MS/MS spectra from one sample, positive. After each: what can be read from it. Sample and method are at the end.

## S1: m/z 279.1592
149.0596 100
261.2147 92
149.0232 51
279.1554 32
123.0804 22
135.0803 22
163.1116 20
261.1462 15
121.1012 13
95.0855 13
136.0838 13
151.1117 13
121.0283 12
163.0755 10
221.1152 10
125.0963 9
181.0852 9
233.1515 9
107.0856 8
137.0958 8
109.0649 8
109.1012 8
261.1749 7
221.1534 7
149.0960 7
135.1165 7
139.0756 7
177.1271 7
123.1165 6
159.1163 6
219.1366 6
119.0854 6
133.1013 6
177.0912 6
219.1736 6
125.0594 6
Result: Likely formula C16H22O4 ([M+H]+, ion C16H23O4+). RT = 5.6 min.
Assigned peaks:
  221.1534: C14H21O2+ (C2H2O2 lost)
  219.1366: C14H19O2+ (C2H4O2 lost)
  181.0852: C10H13O3+ (C6H10O lost)
  177.1271: C12H17O+
  177.0912: C11H13O2+
  163.1116: C11H15O+
  163.0755: C10H11O2+
  159.1163: C12H15+
  151.1117: C10H15O+
  149.0960: C10H13O+
  149.0596: C9H9O2+
  149.0232: C8H5O3+
  139.0756: C8H11O2+
  137.0958: C9H13O+
  135.1165: C10H15+
  135.0803: C9H11O+
  133.1013: C10H13+
  125.0963: C8H13O+
  125.0594: C7H9O2+
  123.1165: C9H15+
  123.0804: C8H11O+
  121.1012: C9H13+
  121.0283: C7H5O2+
  119.0854: C9H11+
  109.1012: C8H13+
  109.0649: C7H9O+
  107.0856: C8H11+
  95.0855: C7H11+
Possible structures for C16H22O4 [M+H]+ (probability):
  48% Dibutyl phthalate, CCCCOC(=O)c1ccccc1C(=O)OCCCC
  52% not listed

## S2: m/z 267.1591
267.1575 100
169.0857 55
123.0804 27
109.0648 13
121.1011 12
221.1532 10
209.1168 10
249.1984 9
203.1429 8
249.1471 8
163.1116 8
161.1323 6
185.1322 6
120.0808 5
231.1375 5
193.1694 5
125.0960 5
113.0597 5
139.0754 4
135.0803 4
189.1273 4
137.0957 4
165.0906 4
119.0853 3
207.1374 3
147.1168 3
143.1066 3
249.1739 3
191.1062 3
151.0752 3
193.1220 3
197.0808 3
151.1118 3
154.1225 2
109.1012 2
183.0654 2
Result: The ion is C15H23O4+. RT = 5.2 min.
Assigned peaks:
  267.1575: C15H23O4+ (precursor)
  249.1471: C15H21O3+ (H2O lost)
  231.1375: C15H19O2+ (2 H2O lost)
  221.1532: C14H21O2+ (CH2O2 lost)
  209.1168: C12H17O3+ (C3H6O lost)
  207.1374: C13H19O2+ (C2H4O2 lost)
  203.1429: C14H19O+ (CH2O2 + H2O lost)
  197.0808: C10H13O4+ (C5H10 lost)
  193.1220: C12H17O2+ (C3H6O2 lost)
  191.1062: C12H15O2+ (C3H8O2 lost)
  189.1273: C13H17O+ (C2H6O3 lost)
  185.1322: C14H17+ (CH6O4 lost)
  183.0654: C9H11O4+ (C6H12 lost)
  169.0857: C9H13O3+ (C6H10O lost)
  165.0906: C10H13O2+
  163.1116: C11H15O+
  161.1323: C12H17+
  151.1118: C10H15O+
  151.0752: C9H11O2+
  147.1168: C11H15+
  143.1066: C8H15O2+
  139.0754: C8H11O2+
  137.0957: C9H13O+
  135.0803: C9H11O+
  125.0960: C8H13O+
  123.0804: C8H11O+
  121.1011: C9H13+
  119.0853: C9H11+
  113.0597: C6H9O2+
  109.1012: C8H13+
  109.0648: C7H9O+

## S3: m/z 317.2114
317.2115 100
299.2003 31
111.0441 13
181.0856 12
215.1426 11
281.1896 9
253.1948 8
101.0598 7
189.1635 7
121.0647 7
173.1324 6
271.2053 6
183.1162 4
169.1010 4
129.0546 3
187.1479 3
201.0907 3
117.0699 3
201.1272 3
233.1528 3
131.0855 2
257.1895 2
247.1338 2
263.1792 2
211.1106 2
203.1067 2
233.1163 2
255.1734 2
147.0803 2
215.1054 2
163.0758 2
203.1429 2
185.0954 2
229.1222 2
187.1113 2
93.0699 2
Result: The ion is C20H29O3+. RT = 4.1 min.
Assigned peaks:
  317.2115: C20H29O3+ (precursor)
  299.2003: C20H27O2+ (H2O lost)
  281.1896: C20H25O+ (2 H2O lost)
  271.2053: C19H27O+ (CH2O2 lost)
  263.1792: C20H23+ (3 H2O lost)
  257.1895: C18H25O+ (C2H4O2 lost)
  255.1734: C18H23O+ (C2H6O2 lost)
  253.1948: C19H25+ (CH2O2 + H2O lost)
  247.1338: C15H19O3+ (C5H10 lost)
  233.1528: C15H21O2+ (C5H8O lost)
  233.1163: C14H17O3+ (C6H12 lost)
  229.1222: C15H17O2+ (C5H12O lost)
  215.1426: C15H19O+
  215.1054: C14H15O2+
  203.1429: C14H19O+
  203.1067: C13H15O2+
  201.1272: C14H17O+
  201.0907: C13H13O2+
  189.1635: C14H21+
  187.1479: C14H19+
  187.1113: C13H15O+
  185.0954: C13H13O+
  183.1162: C14H15+
  181.0856: C10H13O3+
  173.1324: C13H17+
  169.1010: C13H13+
  163.0758: C10H11O2+
  147.0803: C10H11O+
  131.0855: C10H11+
  129.0546: C6H9O3+
  121.0647: C8H9O+
  117.0699: C9H9+
  111.0441: C6H7O2+
  101.0598: C5H9O2+
  93.0699: C7H9+

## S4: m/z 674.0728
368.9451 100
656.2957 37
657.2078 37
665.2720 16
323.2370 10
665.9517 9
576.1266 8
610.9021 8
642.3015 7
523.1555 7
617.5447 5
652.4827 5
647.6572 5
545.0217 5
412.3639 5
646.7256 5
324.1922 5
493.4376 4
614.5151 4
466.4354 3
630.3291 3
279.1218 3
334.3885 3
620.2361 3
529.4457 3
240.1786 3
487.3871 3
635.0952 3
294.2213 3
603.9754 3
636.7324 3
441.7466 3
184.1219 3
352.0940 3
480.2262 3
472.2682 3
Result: Not annotated. RT = 2.5 min

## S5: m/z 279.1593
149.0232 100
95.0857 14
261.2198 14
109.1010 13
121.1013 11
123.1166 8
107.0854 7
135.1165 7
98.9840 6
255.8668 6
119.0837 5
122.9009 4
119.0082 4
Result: Likely formula C16H22O4 ([M+H]+, ion C16H23O4+). RT = 1.1 min.
Assigned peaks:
  149.0232: C8H5O3+
  135.1165: C10H15+
  123.1166: C9H15+
  121.1013: C9H13+
  109.1010: C8H13+
  107.0854: C8H11+
  95.0857: C7H11+
Possible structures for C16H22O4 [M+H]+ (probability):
  30% Dibutyl phthalate, CCCCOC(=O)c1ccccc1C(=O)OCCCC
  5% Diisobutyl phthalate, CC(C)COC(=O)c1ccccc1C(=O)OCC(C)C
  65% not listed

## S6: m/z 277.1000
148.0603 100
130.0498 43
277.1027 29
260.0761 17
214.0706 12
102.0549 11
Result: Likely formula C10H16N2O7 ([M+H]+, ion C10H17N2O7+). RT = 2.5 min.
Assigned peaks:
  277.1027: C10H17N2O7+ (precursor)
  260.0761: C10H14NO7+ (NH3 lost)
  214.0706: C9H12NO5+ (CH5NO2 lost)
  148.0603: C5H10NO4+
  130.0498: C5H8NO3+
  102.0549: C4H8NO2+
Possible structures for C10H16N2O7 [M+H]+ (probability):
  22% .gamma.-Glutamyl-L-glutamic Acid, NC(CCC(=O)NC(CCC(=O)O)C(=O)O)C(=O)O
  78% not listed

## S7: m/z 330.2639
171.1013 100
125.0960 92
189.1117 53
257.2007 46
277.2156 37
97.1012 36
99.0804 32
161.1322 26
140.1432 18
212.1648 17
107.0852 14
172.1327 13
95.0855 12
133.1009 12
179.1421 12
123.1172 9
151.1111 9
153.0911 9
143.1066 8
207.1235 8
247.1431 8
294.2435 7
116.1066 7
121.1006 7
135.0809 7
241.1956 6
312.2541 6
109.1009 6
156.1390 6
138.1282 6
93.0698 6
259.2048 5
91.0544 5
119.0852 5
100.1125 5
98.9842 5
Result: Likely formula C18H35NO4 ([M+H]+, ion C18H36NO4+). Class: Fatty Acyls. RT = 7.1 min.
Assigned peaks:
  312.2541: C18H34NO3+ (H2O lost)
  294.2435: C18H32NO2+ (2 H2O lost)
  277.2156: C18H29O2+ (2 H2O + NH3 lost)
  241.1956: C18H25+ (H11NO4 lost)
  212.1648: C12H22NO2+
  189.1117: C9H17O4+
  179.1421: C12H19O+
  172.1327: C9H18NO2+
  171.1013: C9H15O3+
  161.1322: C12H17+
  156.1390: C9H18NO+
  153.0911: C9H13O2+
  151.1111: C10H15O+
  143.1066: C8H15O2+
  140.1432: C9H18N+
  138.1282: C9H16N+
  135.0809: C9H11O+
  133.1009: C10H13+
  125.0960: C8H13O+
  123.1172: C9H15+
  121.1006: C9H13+
  119.0852: C9H11+
  116.1066: C6H14NO+
  109.1009: C8H13+
  107.0852: C8H11+
  100.1125: C6H14N+
  99.0804: C6H11O+
  97.1012: C7H13+
  95.0855: C7H11+
  93.0698: C7H9+
  91.0544: C7H7+

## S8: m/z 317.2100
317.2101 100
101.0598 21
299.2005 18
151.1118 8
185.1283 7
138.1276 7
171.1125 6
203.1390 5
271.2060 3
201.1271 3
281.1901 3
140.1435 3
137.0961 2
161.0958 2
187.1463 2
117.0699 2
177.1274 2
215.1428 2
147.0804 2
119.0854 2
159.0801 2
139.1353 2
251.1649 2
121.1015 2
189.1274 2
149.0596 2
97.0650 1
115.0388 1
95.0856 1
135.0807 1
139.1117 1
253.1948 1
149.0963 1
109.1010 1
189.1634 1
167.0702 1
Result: The ion is C20H29O3+. RT = 7.3 min.
Assigned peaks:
  317.2101: C20H29O3+ (precursor)
  299.2005: C20H27O2+ (H2O lost)
  281.1901: C20H25O+ (2 H2O lost)
  271.2060: C19H27O+ (CH2O2 lost)
  253.1948: C19H25+ (CH2O2 + H2O lost)
  251.1649: C15H23O3+ (C5H6 lost)
  215.1428: C15H19O+
  201.1271: C14H17O+
  189.1634: C14H21+
  189.1274: C13H17O+
  177.1274: C12H17O+
  167.0702: C9H11O3+
  161.0958: C11H13O+
  159.0801: C11H11O+
  151.1118: C10H15O+
  149.0963: C10H13O+
  149.0596: C9H9O2+
  147.0804: C10H11O+
  139.1117: C9H15O+
  137.0961: C9H13O+
  135.0807: C9H11O+
  121.1015: C9H13+
  119.0854: C9H11+
  117.0699: C9H9+
  115.0388: C5H7O3+
  109.1010: C8H13+
  101.0598: C5H9O2+
  97.0650: C6H9O+
  95.0856: C7H11+

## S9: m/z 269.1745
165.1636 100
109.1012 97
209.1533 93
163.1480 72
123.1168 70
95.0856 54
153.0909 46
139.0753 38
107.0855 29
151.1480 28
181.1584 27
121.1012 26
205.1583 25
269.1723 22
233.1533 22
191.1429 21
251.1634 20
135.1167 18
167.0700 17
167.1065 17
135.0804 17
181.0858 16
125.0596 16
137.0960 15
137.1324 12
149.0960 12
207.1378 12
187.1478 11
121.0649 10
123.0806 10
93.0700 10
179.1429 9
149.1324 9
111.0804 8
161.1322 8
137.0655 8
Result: The ion is C15H25O4+. RT = 2.9 min.
Assigned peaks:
  269.1723: C15H25O4+ (precursor)
  251.1634: C15H23O3+ (H2O lost)
  233.1533: C15H21O2+ (2 H2O lost)
  209.1533: C13H21O2+ (C2H4O2 lost)
  207.1378: C13H19O2+ (C2H6O2 lost)
  205.1583: C14H21O+ (CH2O2 + H2O lost)
  191.1429: C13H19O+ (C2H6O3 lost)
  187.1478: C14H19+ (CH6O4 lost)
  181.1584: C12H21O+ (C3H4O3 lost)
  181.0858: C10H13O3+ (C5H12O lost)
  179.1429: C12H19O+ (C3H6O3 lost)
  167.1065: C10H15O2+
  167.0700: C9H11O3+
  165.1636: C12H21+
  163.1480: C12H19+
  161.1322: C12H17+
  153.0909: C9H13O2+
  151.1480: C11H19+
  149.1324: C11H17+
  149.0960: C10H13O+
  139.0753: C8H11O2+
  137.1324: C10H17+
  137.0960: C9H13O+
  135.1167: C10H15+
  135.0804: C9H11O+
  125.0596: C7H9O2+
  123.1168: C9H15+
  123.0806: C8H11O+
  121.1012: C9H13+
  121.0649: C8H9O+
  111.0804: C7H11O+
  109.1012: C8H13+
  107.0855: C8H11+
  95.0856: C7H11+
  93.0700: C7H9+

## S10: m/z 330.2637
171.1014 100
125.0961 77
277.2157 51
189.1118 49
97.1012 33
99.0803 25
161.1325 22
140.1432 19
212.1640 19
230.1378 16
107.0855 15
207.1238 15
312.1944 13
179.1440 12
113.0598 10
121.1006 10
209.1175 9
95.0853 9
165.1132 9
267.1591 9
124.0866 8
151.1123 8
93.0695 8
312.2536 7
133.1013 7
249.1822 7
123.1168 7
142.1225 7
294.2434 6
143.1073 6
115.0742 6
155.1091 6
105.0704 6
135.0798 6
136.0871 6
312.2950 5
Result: The ion is C18H36NO4+. RT = 6.1 min.
Assigned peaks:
  312.2536: C18H34NO3+ (H2O lost)
  294.2434: C18H32NO2+ (2 H2O lost)
  277.2157: C18H29O2+ (2 H2O + NH3 lost)
  230.1378: C11H20NO4+
  212.1640: C12H22NO2+
  189.1118: C9H17O4+
  179.1440: C12H19O+
  171.1014: C9H15O3+
  165.1132: C7H17O4+
  161.1325: C12H17+
  151.1123: C10H15O+
  143.1073: C8H15O2+
  142.1225: C8H16NO+
  140.1432: C9H18N+
  135.0798: C9H11O+
  133.1013: C10H13+
  125.0961: C8H13O+
  123.1168: C9H15+
  121.1006: C9H13+
  115.0742: C6H11O2+
  113.0598: C6H9O2+
  107.0855: C8H11+
  105.0704: C8H9+
  99.0803: C6H11O+
  97.1012: C7H13+
  95.0853: C7H11+
  93.0695: C7H9+

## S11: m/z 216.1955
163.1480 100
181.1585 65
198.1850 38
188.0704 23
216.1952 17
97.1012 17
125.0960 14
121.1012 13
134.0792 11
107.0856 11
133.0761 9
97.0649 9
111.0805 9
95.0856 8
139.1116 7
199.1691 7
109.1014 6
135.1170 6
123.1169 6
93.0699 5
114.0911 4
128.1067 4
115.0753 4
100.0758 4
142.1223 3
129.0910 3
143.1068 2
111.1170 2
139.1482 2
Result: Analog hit: 3-hydroxylauric acid | CCCCCCCCCC(O)CC(=O)O | [M+H]+ | delta -0.9840 | +HN -O. Likely C12H25NO2, observed as [M+H]+. Reads as O replaced by NH (such as acid to amide). The scaffold is a hypothesis. RT = 5.1 min.
Assigned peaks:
  216.1952: C12H26NO2+ (precursor)
  199.1691: C12H23O2+ (NH3 lost)
  198.1850: C12H24NO+ (H2O lost)
  181.1585: C12H21O+ (H2O + NH3 lost)
  163.1480: C12H19+ (2 H2O + NH3 lost)
  143.1068: C8H15O2+ (C4H11N lost)
  142.1223: C8H16NO+ (C4H10O lost)
  139.1482: C10H19+ (C2H7NO2 lost)
  139.1116: C9H15O+ (C3H11NO lost)
  135.1170: C10H15+ (C2H11NO2 lost)
  129.0910: C7H13O2+ (C5H13N lost)
  128.1067: C7H14NO+ (C5H12O lost)
  123.1169: C9H15+ (C3H11NO2 lost)
  121.1012: C9H13+ (C3H13NO2 lost)
  115.0753: C6H11O2+
  114.0911: C6H12NO+
  111.1170: C8H15+
  111.0805: C7H11O+
  109.1014: C8H13+
  107.0856: C8H11+
  100.0758: C5H10NO+
  97.1012: C7H13+
  97.0649: C6H9O+
  95.0856: C7H11+
  93.0699: C7H9+

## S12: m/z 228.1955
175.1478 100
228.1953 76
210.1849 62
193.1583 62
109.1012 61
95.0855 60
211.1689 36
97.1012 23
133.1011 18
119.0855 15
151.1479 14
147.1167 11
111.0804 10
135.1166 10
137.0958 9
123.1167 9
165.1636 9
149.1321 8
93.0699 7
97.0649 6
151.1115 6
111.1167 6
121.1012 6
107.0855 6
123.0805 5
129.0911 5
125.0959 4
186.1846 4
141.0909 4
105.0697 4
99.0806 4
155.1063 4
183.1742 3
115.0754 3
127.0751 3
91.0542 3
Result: The ion is C13H26NO2+. RT = 6.0 min.
Assigned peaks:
  228.1953: C13H26NO2+ (precursor)
  211.1689: C13H23O2+ (NH3 lost)
  210.1849: C13H24NO+ (H2O lost)
  193.1583: C13H21O+ (H2O + NH3 lost)
  186.1846: C11H24NO+ (C2H2O lost)
  175.1478: C13H19+ (2 H2O + NH3 lost)
  165.1636: C12H21+ (CH5NO2 lost)
  151.1479: C11H19+ (C2H7NO2 lost)
  151.1115: C10H15O+ (C3H11NO lost)
  149.1321: C11H17+ (C2H9NO2 lost)
  147.1167: C11H15+ (C2H11NO2 lost)
  135.1166: C10H15+ (C3H11NO2 lost)
  133.1011: C10H13+ (C3H13NO2 lost)
  129.0911: C7H13O2+ (C6H13N lost)
  125.0959: C8H13O+
  123.1167: C9H15+
  123.0805: C8H11O+
  121.1012: C9H13+
  119.0855: C9H11+
  111.1167: C8H15+
  111.0804: C7H11O+
  109.1012: C8H13+
  107.0855: C8H11+
  97.1012: C7H13+
  97.0649: C6H9O+
  95.0855: C7H11+
  93.0699: C7H9+

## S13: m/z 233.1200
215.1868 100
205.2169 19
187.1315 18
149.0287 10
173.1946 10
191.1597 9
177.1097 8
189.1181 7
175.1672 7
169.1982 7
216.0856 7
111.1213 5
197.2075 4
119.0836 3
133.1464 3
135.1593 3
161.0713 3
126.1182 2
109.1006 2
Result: Not annotated. RT = 7.1 min

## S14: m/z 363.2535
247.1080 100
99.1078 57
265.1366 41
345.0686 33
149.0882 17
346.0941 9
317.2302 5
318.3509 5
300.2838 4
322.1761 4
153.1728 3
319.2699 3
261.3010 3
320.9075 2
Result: No confident match or formula. RT = 1.3 min

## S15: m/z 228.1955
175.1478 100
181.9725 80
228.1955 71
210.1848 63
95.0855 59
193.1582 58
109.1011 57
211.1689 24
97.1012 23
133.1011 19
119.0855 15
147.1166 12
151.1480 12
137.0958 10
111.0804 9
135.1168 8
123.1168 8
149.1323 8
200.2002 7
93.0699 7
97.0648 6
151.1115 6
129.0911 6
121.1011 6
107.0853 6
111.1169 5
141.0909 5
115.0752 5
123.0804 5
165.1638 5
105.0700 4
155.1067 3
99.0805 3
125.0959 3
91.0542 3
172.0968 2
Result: Likely formula C13H25NO2 ([M+H]+, ion C13H26NO2+). Class: Fatty Acyls. RT = 7.0 min.
Assigned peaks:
  228.1955: C13H26NO2+ (precursor)
  211.1689: C13H23O2+ (NH3 lost)
  210.1848: C13H24NO+ (H2O lost)
  200.2002: C12H26NO+ (CO lost)
  193.1582: C13H21O+ (H2O + NH3 lost)
  175.1478: C13H19+ (2 H2O + NH3 lost)
  165.1638: C12H21+ (CH5NO2 lost)
  151.1480: C11H19+ (C2H7NO2 lost)
  151.1115: C10H15O+ (C3H11NO lost)
  149.1323: C11H17+ (C2H9NO2 lost)
  147.1166: C11H15+ (C2H11NO2 lost)
  141.0909: C8H13O2+ (C5H13N lost)
  135.1168: C10H15+ (C3H11NO2 lost)
  133.1011: C10H13+ (C3H13NO2 lost)
  129.0911: C7H13O2+ (C6H13N lost)
  123.1168: C9H15+
  123.0804: C8H11O+
  121.1011: C9H13+
  119.0855: C9H11+
  115.0752: C6H11O2+
  111.1169: C8H15+
  111.0804: C7H11O+
  109.1011: C8H13+
  107.0853: C8H11+
  105.0700: C8H9+
  97.1012: C7H13+
  97.0648: C6H9O+
  95.0855: C7H11+
  93.0699: C7H9+
Possible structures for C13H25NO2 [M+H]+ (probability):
  32% 13-aminotridec-8-enoic acid, NCCCCC=CCCCCCCC(=O)O
  68% not listed

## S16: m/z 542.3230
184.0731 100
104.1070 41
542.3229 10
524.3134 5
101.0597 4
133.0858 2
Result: Fragments are those of a lysophosphatidylcholine. Mass fits LPC 20:5, C28H48NO7P, as [M+H]+. The chain is known only by its carbons and double bonds. RT = 8.6 min.
Assigned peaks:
  542.3229: C28H49NO7P+ (precursor)
  524.3134: C28H47NO6P+ (H2O lost)
  184.0731: C5H15NO4P+
  104.1070: C5H14NO+

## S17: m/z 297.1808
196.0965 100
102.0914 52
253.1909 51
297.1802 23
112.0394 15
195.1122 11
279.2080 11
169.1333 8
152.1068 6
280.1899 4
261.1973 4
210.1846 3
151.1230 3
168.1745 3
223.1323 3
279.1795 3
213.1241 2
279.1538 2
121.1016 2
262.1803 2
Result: The ion is C15H25N2O4+. RT = 6.1 min.
Assigned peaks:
  297.1802: C15H25N2O4+ (precursor)
  253.1909: C14H25N2O2+ (CO2 lost)
  196.0965: C10H14NO3+
  195.1122: C10H15N2O2+
  169.1333: C9H17N2O+
  152.1068: C9H14NO+
  112.0394: C5H6NO2+
  102.0914: C5H12NO+

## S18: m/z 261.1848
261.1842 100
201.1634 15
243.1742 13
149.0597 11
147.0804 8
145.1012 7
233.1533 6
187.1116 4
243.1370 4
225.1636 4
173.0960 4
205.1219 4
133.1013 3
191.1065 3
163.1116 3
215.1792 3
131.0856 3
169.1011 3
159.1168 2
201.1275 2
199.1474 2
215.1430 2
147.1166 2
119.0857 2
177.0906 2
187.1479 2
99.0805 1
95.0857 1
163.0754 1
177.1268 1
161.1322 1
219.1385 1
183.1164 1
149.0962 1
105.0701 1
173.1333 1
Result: The ion is C17H25O2+. RT = 5.1 min.
Assigned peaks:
  261.1842: C17H25O2+ (precursor)
  243.1742: C17H23O+ (H2O lost)
  233.1533: C15H21O2+ (C2H4 lost)
  225.1636: C17H21+ (2 H2O lost)
  219.1385: C14H19O2+ (C3H6 lost)
  215.1792: C16H23+ (CH2O2 lost)
  215.1430: C15H19O+ (C2H6O lost)
  205.1219: C13H17O2+ (C4H8 lost)
  201.1634: C15H21+ (C2H4O2 lost)
  201.1275: C14H17O+ (C3H8O lost)
  199.1474: C15H19+ (C2H6O2 lost)
  191.1065: C12H15O2+ (C5H10 lost)
  187.1479: C14H19+ (C3H6O2 lost)
  187.1116: C13H15O+ (C4H10O lost)
  183.1164: C14H15+ (C3H10O2 lost)
  177.1268: C12H17O+ (C5H8O lost)
  177.0906: C11H13O2+ (C6H12 lost)
  173.1333: C13H17+ (C4H8O2 lost)
  173.0960: C12H13O+ (C5H12O lost)
  163.1116: C11H15O+ (C6H10O lost)
  163.0754: C10H11O2+ (C7H14 lost)
  161.1322: C12H17+
  159.1168: C12H15+
  149.0962: C10H13O+
  149.0597: C9H9O2+
  147.1166: C11H15+
  147.0804: C10H11O+
  145.1012: C11H13+
  133.1013: C10H13+
  131.0856: C10H11+
  119.0857: C9H11+
  105.0701: C8H9+
  99.0805: C6H11O+
  95.0857: C7H11+

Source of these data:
Source: Mus musculus; MERS coronavirus
Acquired on: LTQ Orbitrap Velos
Sample: material: lung; strain: C57BL/6J-hDPP4; time: day 4; dose: 5x10^6 pfu; method: lipidomics LC-MS/MS positive mode, LTQ Orbitrap Velos, HSS T3; treatment: icMERS-CoV MA1 infection, 5x10^6 pfu
Project: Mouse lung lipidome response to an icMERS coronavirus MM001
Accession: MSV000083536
